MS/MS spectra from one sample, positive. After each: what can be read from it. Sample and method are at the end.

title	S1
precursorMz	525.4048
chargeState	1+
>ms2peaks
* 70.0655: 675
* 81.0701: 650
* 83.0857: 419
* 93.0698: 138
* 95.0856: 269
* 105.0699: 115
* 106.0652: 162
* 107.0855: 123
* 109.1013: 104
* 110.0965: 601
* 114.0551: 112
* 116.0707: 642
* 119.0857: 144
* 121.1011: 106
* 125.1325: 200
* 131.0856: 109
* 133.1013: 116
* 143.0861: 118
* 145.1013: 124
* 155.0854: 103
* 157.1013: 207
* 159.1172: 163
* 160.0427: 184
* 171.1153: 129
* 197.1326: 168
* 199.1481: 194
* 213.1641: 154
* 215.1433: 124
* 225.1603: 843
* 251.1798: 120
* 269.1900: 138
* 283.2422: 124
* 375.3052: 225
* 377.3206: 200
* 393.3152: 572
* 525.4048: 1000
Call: Ion C33H53N2O3+; neutral C33H52N2O3, RDBE 9; structure open. It comes off at 11.3 min.
Peak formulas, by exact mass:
70.0655 C4H8N+
81.0701 C6H9+
83.0857 C6H11+
93.0698 C7H9+
95.0856 C7H11+
105.0699 C8H9+
106.0652 C7H8N+
107.0855 C8H11+
109.1013 C8H13+
110.0965 C7H12N+
114.0551 C5H8NO2+
116.0707 C5H10NO2+
119.0857 C9H11+
121.1011 C9H13+
125.1325 C9H17+
131.0856 C10H11+
133.1013 C10H13+
143.0861 C11H11+
145.1013 C11H13+
155.0854 C12H11+
157.1013 C12H13+
159.1172 C12H15+
197.1326 C15H17+
199.1481 C15H19+
213.1641 C16H21+
215.1433 C15H19O+
225.1603 C12H21N2O2+
251.1798 C19H23+
269.1900 C19H25O+
283.2422 C21H31+
375.3052 C28H39+ loss of C5H14N2O3
377.3206 C28H41+ loss of C5H12N2O3
393.3152 C28H41O+ loss of C5H12N2O2
525.4048 C33H53N2O3+ precursor

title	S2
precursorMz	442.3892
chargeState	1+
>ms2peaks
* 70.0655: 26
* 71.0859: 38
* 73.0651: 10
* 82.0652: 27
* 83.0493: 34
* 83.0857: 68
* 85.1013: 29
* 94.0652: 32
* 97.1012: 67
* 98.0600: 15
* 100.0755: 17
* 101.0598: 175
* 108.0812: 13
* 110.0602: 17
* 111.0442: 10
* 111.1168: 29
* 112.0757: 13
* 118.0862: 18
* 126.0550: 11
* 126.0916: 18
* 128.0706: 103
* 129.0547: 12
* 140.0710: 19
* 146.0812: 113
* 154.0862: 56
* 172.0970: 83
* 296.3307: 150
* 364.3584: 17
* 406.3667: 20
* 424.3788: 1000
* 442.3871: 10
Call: Likely formula C26H51NO4 ([M+H]+, ion C26H52NO4+). (p = 0.93). It comes off at 11.3 min.
Peak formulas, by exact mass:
83.0857 C6H11+
97.1012 C7H13+
101.0598 C5H9O2+
128.0706 C6H10NO2+
146.0812 C6H12NO3+
154.0862 C8H12NO2+
172.0970 C8H14NO3+
296.3307 C20H42N+ loss of C6H10O4
424.3788 C26H50NO3+ loss of H2O
442.3871 C26H52NO4+ precursor

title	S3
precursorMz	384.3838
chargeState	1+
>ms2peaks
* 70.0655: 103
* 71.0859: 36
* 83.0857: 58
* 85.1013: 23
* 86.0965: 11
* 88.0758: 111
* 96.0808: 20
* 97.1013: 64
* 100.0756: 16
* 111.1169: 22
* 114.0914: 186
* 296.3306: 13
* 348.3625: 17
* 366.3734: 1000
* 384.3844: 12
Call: Likely formula C24H49NO2 ([M+H]+, ion C24H50NO2+). (p = 0.91). It comes off at 11.3 min.
Peak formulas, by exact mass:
70.0655 C4H8N+
83.0857 C6H11+
88.0758 C4H10NO+
97.1013 C7H13+
114.0914 C6H12NO+
366.3734 C24H48NO+ loss of H2O
384.3844 C24H50NO2+ precursor

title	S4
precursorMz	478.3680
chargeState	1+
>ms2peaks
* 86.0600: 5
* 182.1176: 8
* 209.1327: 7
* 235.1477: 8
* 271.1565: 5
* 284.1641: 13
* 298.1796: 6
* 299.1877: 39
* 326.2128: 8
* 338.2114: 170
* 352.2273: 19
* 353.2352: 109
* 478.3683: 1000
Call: Ion C32H48NO2+; neutral C32H47NO2, RDBE 10; structure open. It comes off at 11.3 min.
Peak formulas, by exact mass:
182.1176 C10H16NO2+
209.1327 C16H17+
235.1477 C18H19+
284.1641 C18H22NO2+ loss of C14H26
299.1877 C19H25NO2+•
326.2128 C21H28NO2+ loss of C11H20
338.2114 C22H28NO2+ loss of C10H20
352.2273 C23H30NO2+ loss of C9H18
353.2352 C23H31NO2+•
478.3683 C32H48NO2+ precursor

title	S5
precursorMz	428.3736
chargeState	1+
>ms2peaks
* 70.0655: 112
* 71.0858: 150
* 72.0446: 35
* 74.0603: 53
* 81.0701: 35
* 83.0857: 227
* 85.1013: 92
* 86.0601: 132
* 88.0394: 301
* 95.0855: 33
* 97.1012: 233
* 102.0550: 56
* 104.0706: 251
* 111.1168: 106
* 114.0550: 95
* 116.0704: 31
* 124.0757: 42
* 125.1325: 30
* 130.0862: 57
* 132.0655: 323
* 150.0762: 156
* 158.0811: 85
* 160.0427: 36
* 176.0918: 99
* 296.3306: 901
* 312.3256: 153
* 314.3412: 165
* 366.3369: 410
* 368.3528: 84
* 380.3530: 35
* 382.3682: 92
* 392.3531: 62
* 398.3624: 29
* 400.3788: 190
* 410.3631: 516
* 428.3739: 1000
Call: Composition C25H50NO4+; not identified further. (p = 0.96). It comes off at 11.3 min.
Peak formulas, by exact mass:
70.0655 C4H8N+
71.0858 C5H11+
74.0603 C3H8NO+
83.0857 C6H11+
85.1013 C6H13+
86.0601 C4H8NO+
88.0394 C3H6NO2+
97.1012 C7H13+
102.0550 C4H8NO2+
104.0706 C4H10NO2+
111.1168 C8H15+
114.0550 C5H8NO2+
124.0757 C7H10NO+
130.0862 C6H12NO2+
132.0655 C5H10NO3+
150.0762 C5H12NO4+
158.0811 C7H12NO3+
176.0918 C7H14NO4+
296.3306 C20H42N+ loss of C5H8O4
312.3256 C20H42NO+ loss of C5H8O3
314.3412 C20H44NO+ loss of C5H6O3
366.3369 C23H44NO2+ loss of C2H6O2
368.3528 C23H46NO2+ loss of C2H4O2
382.3682 C24H48NO2+ loss of CH2O2
392.3531 C25H46NO2+ loss of 2 H2O
400.3788 C24H50NO3+ loss of CO
410.3631 C25H48NO3+ loss of H2O
428.3739 C25H50NO4+ precursor

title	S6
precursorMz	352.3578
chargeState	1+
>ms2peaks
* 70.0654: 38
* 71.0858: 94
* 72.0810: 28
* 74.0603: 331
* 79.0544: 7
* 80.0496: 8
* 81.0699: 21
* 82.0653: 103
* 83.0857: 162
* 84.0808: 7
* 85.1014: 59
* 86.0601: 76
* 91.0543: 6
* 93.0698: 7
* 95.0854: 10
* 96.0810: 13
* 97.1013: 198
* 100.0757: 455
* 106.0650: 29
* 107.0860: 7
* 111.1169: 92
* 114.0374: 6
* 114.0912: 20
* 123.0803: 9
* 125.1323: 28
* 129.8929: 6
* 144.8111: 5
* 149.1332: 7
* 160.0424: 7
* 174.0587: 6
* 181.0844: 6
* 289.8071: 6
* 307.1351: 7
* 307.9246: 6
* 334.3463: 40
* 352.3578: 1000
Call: Likely formula C23H45NO ([M+H]+, ion C23H46NO+). (p = 0.83). It comes off at 11.4 min.
Peak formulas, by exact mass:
70.0654 C4H8N+
71.0858 C5H11+
72.0810 C4H10N+
74.0603 C3H8NO+
81.0699 C6H9+
82.0653 C5H8N+
83.0857 C6H11+
85.1014 C6H13+
86.0601 C4H8NO+
97.1013 C7H13+
100.0757 C5H10NO+
111.1169 C8H15+
114.0912 C6H12NO+
125.1323 C9H17+
334.3463 C23H44N+ loss of H2O
352.3578 C23H46NO+ precursor

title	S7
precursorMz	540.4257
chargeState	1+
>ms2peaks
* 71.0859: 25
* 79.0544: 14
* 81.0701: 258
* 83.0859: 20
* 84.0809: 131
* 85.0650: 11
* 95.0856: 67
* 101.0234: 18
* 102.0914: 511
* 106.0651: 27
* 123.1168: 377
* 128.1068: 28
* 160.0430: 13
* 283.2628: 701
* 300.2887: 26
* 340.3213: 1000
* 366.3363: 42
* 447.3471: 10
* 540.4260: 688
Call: Composition C31H58NO6+; not identified further. (p = 0.99). It comes off at 11.4 min.
Peak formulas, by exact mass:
81.0701 C6H9+
84.0809 C5H10N+
95.0856 C7H11+
102.0914 C5H12NO+
123.1168 C9H15+
283.2628 C18H35O2+
340.3213 C21H42NO2+
366.3363 C23H44NO2+ loss of C8H14O4
540.4260 C31H58NO6+ precursor

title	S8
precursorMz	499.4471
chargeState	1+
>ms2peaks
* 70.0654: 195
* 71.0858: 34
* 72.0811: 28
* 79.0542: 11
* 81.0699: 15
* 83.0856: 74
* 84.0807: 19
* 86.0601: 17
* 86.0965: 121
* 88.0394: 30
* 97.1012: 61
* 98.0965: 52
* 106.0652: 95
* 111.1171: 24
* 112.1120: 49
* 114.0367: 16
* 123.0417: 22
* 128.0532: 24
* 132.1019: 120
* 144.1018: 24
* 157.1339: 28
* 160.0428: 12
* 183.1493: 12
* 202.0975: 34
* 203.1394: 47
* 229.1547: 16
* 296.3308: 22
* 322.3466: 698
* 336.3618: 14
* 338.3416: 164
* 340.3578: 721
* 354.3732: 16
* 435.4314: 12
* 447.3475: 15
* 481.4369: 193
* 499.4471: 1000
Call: Likely formula C29H58N2O4 ([M+H]+, ion C29H59N2O4+). Likely class: Carboxylic acids and derivatives. (p = 0.99). It comes off at 11.5 min.
Peak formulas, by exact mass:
70.0654 C4H8N+
71.0858 C5H11+
83.0856 C6H11+
86.0965 C5H12N+
88.0394 C3H6NO2+
97.1012 C7H13+
98.0965 C6H12N+
106.0652 C7H8N+
112.1120 C7H14N+
132.1019 C6H14NO2+
203.1394 C9H19N2O3+
322.3466 C22H44N+ loss of C7H15NO4
338.3416 C22H44NO+ loss of C7H15NO3
340.3578 C22H46NO+ loss of C7H13NO3
481.4369 C29H57N2O3+ loss of H2O
499.4471 C29H59N2O4+ precursor

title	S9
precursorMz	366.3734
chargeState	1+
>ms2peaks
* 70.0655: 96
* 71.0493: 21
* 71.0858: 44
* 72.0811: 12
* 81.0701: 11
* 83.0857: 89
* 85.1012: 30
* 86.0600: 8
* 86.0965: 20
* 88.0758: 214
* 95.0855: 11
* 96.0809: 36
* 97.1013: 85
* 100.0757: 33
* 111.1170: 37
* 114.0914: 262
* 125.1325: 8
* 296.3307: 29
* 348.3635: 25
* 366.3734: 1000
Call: Composition C24H48NO+; not identified further. (p = 0.99). It comes off at 11.5 min.
Peak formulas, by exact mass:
70.0655 C4H8N+
71.0493 C4H7O+
71.0858 C5H11+
72.0811 C4H10N+
81.0701 C6H9+
83.0857 C6H11+
85.1012 C6H13+
86.0965 C5H12N+
88.0758 C4H10NO+
95.0855 C7H11+
96.0809 C6H10N+
97.1013 C7H13+
100.0757 C5H10NO+
111.1170 C8H15+
114.0914 C6H12NO+
296.3307 C20H42N+ loss of C4H6O
348.3635 C24H46N+ loss of H2O
366.3734 C24H48NO+ precursor

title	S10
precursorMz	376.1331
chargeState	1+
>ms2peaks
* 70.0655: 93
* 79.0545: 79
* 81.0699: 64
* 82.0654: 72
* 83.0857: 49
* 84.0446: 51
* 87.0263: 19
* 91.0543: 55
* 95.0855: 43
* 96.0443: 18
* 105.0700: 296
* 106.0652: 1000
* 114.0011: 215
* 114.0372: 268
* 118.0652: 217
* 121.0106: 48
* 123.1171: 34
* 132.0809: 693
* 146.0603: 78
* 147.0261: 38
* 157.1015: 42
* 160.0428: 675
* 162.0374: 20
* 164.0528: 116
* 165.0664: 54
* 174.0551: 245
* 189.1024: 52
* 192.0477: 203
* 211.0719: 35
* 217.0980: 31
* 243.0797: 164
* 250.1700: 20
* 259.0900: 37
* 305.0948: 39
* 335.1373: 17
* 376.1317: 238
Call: Level 3: related to the [M+H]+ ion of Ampicillin, CC1(C)SC2C(NC(=O)C(N)c3ccccc3)C(=O)N2C1C(=O)O, with +C2H2 (+26.0157 Da). That gives C18H21N3O4S ([M+H]+). The link is tentative. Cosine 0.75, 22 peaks. It comes off at 11.5 min.
Peak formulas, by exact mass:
70.0655 C4H8N+
79.0545 C6H7+
87.0263 C4H7S+
91.0543 C7H7+
105.0700 C8H9+
106.0652 C7H8N+
114.0011 C4H4NOS+
114.0372 C5H8NS+
118.0652 C8H8N+
121.0106 C7H5S+
132.0809 C9H10N+
146.0603 C9H8NO+
147.0261 C9H7S+
160.0428 C6H10NO2S+
164.0528 C9H10NS+
165.0664 C8H9N2O2+
174.0551 C10H8NO2+
192.0477 C10H10NOS+ loss of C8H12N2O3
211.0719 C9H11N2O4+ loss of C9H11NS
217.0980 C12H13N2O2+ loss of C6H9NO2S
305.0948 C15H17N2O3S+ loss of C3H5NO
376.1317 C18H22N3O4S+ precursor

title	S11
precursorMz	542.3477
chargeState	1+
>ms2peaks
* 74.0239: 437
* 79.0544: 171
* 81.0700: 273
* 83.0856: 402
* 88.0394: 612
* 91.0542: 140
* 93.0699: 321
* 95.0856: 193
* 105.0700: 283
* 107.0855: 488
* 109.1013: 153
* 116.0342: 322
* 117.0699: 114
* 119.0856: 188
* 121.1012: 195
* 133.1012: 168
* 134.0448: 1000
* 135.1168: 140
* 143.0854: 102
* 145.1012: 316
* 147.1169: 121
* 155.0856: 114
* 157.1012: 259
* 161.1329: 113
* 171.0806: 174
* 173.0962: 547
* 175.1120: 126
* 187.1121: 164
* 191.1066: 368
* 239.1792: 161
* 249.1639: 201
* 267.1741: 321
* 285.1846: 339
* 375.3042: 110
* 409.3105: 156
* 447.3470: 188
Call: Composition C32H48NO6+; not identified further. Likely class: Steroids and steroid derivatives. (p = 0.94). It comes off at 11.5 min.
Peak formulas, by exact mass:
74.0239 C2H4NO2+
79.0544 C6H7+
81.0700 C6H9+
83.0856 C6H11+
88.0394 C3H6NO2+
91.0542 C7H7+
93.0699 C7H9+
95.0856 C7H11+
105.0700 C8H9+
107.0855 C8H11+
109.1013 C8H13+
116.0342 C4H6NO3+
117.0699 C9H9+
119.0856 C9H11+
121.1012 C9H13+
133.1012 C10H13+
134.0448 C4H8NO4+
135.1168 C10H15+
143.0854 C11H11+
145.1012 C11H13+
147.1169 C11H15+
155.0856 C12H11+
157.1012 C12H13+
161.1329 C12H17+
171.0806 C12H11O+
173.0962 C12H13O+
175.1120 C12H15O+
187.1121 C13H15O+
191.1066 C12H15O2+
239.1792 C18H23+
249.1639 C19H21+
267.1741 C19H23O+
285.1846 C19H25O2+
375.3042 C28H39+ loss of C4H9NO6
409.3105 C28H41O2+ loss of C4H7NO4

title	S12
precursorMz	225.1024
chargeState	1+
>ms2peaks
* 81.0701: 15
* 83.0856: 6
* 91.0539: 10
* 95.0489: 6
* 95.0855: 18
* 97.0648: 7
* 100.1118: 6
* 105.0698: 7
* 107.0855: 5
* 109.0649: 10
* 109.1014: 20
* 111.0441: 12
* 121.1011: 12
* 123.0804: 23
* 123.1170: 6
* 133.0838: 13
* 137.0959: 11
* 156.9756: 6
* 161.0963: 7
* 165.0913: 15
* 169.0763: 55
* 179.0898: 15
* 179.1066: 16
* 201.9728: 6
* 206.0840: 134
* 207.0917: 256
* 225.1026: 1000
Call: Composition C14H13N2O+; not identified further. (p = 1.00). It comes off at 11.6 min.
Peak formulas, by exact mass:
81.0701 C6H9+ loss of C8H4N2O
109.0649 C7H9O+ loss of C7H4N2
169.0763 C11H9N2+ loss of C3H4O
206.0840 C14H10N2+•
207.0917 C14H11N2+ loss of H2O
225.1026 C14H13N2O+ precursor

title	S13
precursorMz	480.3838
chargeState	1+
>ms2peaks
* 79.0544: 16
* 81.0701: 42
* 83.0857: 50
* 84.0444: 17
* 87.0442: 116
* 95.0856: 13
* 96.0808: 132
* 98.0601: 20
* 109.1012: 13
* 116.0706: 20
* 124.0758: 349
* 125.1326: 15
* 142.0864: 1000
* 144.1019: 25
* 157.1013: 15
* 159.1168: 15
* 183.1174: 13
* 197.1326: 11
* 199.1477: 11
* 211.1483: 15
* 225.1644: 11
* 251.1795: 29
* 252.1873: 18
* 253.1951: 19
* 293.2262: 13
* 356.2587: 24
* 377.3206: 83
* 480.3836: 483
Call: Level 4: C32H50NO2+. It comes off at 11.6 min.
Peak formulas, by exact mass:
81.0701 C6H9+
83.0857 C6H11+
87.0442 C4H7O2+
96.0808 C6H10N+
124.0758 C7H10NO+
142.0864 C7H12NO2+
377.3206 C28H41+ loss of C4H9NO2
480.3836 C32H50NO2+ precursor

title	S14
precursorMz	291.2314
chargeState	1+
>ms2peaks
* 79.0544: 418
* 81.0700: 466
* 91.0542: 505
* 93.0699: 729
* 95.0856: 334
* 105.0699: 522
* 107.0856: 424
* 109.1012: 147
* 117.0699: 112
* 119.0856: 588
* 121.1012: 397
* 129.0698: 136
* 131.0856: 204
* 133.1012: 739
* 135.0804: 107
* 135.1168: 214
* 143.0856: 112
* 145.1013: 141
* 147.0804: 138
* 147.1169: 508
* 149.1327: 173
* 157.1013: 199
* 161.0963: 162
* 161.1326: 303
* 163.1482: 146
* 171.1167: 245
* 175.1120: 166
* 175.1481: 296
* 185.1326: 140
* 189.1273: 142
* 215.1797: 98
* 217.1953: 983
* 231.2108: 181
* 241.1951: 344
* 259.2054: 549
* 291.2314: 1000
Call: Composition C19H31O2+; not identified further. (p = 1.00). It comes off at 11.7 min.
Peak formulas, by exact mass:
79.0544 C6H7+
81.0700 C6H9+
91.0542 C7H7+
93.0699 C7H9+ loss of C12H22O2
95.0856 C7H11+ loss of C12H20O2
105.0699 C8H9+ loss of C11H22O2
107.0856 C8H11+ loss of C11H20O2
109.1012 C8H13+ loss of C11H18O2
117.0699 C9H9+ loss of C10H22O2
119.0856 C9H11+ loss of C10H20O2
121.1012 C9H13+ loss of C10H18O2
129.0698 C10H9+ loss of C9H22O2
131.0856 C10H11+ loss of C9H20O2
133.1012 C10H13+ loss of C9H18O2
135.0804 C9H11O+ loss of C10H20O
135.1168 C10H15+ loss of C9H16O2
143.0856 C11H11+ loss of C8H20O2
145.1013 C11H13+ loss of C8H18O2
147.0804 C10H11O+ loss of C9H20O
147.1169 C11H15+ loss of C8H16O2
149.1327 C11H17+ loss of C8H14O2
157.1013 C12H13+ loss of C7H18O2
161.0963 C11H13O+ loss of C8H18O
161.1326 C12H17+ loss of C7H14O2
163.1482 C12H19+ loss of C7H12O2
175.1120 C12H15O+ loss of C7H16O
175.1481 C13H19+ loss of C6H12O2
189.1273 C13H17O+ loss of C6H14O
215.1797 C16H23+ loss of C3H8O2
217.1953 C16H25+ loss of C3H6O2
231.2108 C17H27+ loss of C2H4O2
241.1951 C18H25+ loss of CH6O2
259.2054 C18H27O+ loss of CH4O
291.2314 C19H31O2+ precursor

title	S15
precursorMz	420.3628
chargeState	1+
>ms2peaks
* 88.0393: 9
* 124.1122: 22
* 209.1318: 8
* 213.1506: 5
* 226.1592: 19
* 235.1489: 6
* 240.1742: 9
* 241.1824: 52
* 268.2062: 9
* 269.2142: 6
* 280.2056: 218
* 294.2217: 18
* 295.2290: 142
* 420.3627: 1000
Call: Ion formula probably C30H46N+. (p = 0.73). It comes off at 11.7 min.
Peak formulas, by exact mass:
124.1122 C8H14N+
226.1592 C16H20N+ loss of C14H26
240.1742 C17H22N+ loss of C13H24
241.1824 C17H23N+•
268.2062 C19H26N+ loss of C11H20
280.2056 C20H26N+ loss of C10H20
294.2217 C21H28N+ loss of C9H18
295.2290 C21H29N+•
420.3627 C30H46N+ precursor

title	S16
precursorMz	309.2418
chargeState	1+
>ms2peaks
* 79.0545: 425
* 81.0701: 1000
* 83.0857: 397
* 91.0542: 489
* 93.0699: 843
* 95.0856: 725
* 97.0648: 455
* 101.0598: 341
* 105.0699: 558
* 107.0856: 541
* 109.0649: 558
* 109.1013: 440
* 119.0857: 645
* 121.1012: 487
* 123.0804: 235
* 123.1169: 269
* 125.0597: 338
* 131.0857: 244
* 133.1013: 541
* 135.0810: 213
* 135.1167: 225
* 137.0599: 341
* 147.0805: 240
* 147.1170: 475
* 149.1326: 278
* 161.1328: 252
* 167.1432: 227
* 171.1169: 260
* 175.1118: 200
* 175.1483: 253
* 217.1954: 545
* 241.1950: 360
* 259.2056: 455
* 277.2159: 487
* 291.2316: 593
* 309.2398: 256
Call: Composition C19H33O3+; not identified further. (p = 0.94). It comes off at 11.7 min.
Peak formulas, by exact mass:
79.0545 C6H7+
81.0701 C6H9+
83.0857 C6H11+
91.0542 C7H7+
93.0699 C7H9+
95.0856 C7H11+
97.0648 C6H9O+
101.0598 C5H9O2+
105.0699 C8H9+
107.0856 C8H11+
109.0649 C7H9O+
109.1013 C8H13+
119.0857 C9H11+ loss of C10H22O3
121.1012 C9H13+ loss of C10H20O3
123.0804 C8H11O+ loss of C11H22O2
123.1169 C9H15+ loss of C10H18O3
125.0597 C7H9O2+ loss of C12H24O
131.0857 C10H11+ loss of C9H22O3
133.1013 C10H13+ loss of C9H20O3
135.0810 C9H11O+ loss of C10H22O2
135.1167 C10H15+ loss of C9H18O3
137.0599 C8H9O2+ loss of C11H24O
147.0805 C10H11O+ loss of C9H22O2
147.1170 C11H15+ loss of C8H18O3
149.1326 C11H17+ loss of C8H16O3
161.1328 C12H17+ loss of C7H16O3
167.1432 C11H19O+ loss of C8H14O2
175.1483 C13H19+ loss of C6H14O3
217.1954 C16H25+ loss of C3H8O3
241.1950 C18H25+ loss of CH8O3
259.2056 C18H27O+ loss of CH6O2
277.2159 C18H29O2+ loss of CH4O
291.2316 C19H31O2+ loss of H2O
309.2398 C19H33O3+ precursor

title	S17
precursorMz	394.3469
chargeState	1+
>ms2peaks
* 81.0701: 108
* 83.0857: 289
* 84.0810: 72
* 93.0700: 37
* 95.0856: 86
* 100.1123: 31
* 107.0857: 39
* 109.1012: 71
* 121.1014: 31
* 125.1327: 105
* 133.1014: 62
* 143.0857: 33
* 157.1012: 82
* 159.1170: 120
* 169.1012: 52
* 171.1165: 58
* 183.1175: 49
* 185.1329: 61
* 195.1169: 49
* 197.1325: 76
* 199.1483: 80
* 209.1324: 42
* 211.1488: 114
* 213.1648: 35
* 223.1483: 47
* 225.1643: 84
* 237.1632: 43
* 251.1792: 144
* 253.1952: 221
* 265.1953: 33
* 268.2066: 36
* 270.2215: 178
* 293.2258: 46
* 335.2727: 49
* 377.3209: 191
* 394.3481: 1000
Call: Composition C28H44N+; not identified further. Likely class: Steroids and steroid derivatives. (p = 0.90). It comes off at 11.8 min.
Peak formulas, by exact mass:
81.0701 C6H9+
83.0857 C6H11+
84.0810 C5H10N+
93.0700 C7H9+
95.0856 C7H11+
100.1123 C6H14N+
107.0857 C8H11+
109.1012 C8H13+
121.1014 C9H13+
125.1327 C9H17+
133.1014 C10H13+
143.0857 C11H11+
157.1012 C12H13+
159.1170 C12H15+
169.1012 C13H13+
171.1165 C13H15+
183.1175 C14H15+
185.1329 C14H17+
195.1169 C15H15+ loss of C13H29N
197.1325 C15H17+ loss of C13H27N
199.1483 C15H19+ loss of C13H25N
209.1324 C16H17+ loss of C12H27N
211.1488 C16H19+ loss of C12H25N
213.1648 C16H21+ loss of C12H23N
223.1483 C17H19+ loss of C11H25N
225.1643 C17H21+ loss of C11H23N
237.1632 C18H21+ loss of C10H23N
251.1792 C19H23+ loss of C9H21N
253.1952 C19H25+ loss of C9H19N
265.1953 C20H25+ loss of C8H19N
268.2066 C19H26N+ loss of C9H18
270.2215 C19H28N+ loss of C9H16
293.2258 C22H29+ loss of C6H15N
335.2727 C25H35+ loss of C3H9N
377.3209 C28H41+ loss of NH3
394.3481 C28H44N+ precursor

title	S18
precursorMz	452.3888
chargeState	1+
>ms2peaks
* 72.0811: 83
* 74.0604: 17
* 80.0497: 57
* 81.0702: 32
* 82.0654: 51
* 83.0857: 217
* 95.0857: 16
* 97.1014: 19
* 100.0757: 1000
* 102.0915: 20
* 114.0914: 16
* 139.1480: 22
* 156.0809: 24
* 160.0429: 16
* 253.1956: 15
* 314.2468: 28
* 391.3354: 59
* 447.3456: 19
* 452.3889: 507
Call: Ion formula probably C31H50NO+. (p = 0.53). It comes off at 11.8 min.
Peak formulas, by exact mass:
72.0811 C4H10N+
80.0497 C5H6N+
82.0654 C5H8N+
83.0857 C6H11+
100.0757 C5H10NO+
391.3354 C29H43+ loss of C2H7NO
452.3889 C31H50NO+ precursor

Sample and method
Organism or sample type: Penicillium
Mass spectrometer: Q Exactive
Sample: time: 1 month; material: fungal Mycelia; extract: methanol-water (1:1); method: Scherzo column, positive ESI, Q Exactive
Study: Tomato Endophyte Positive Mode
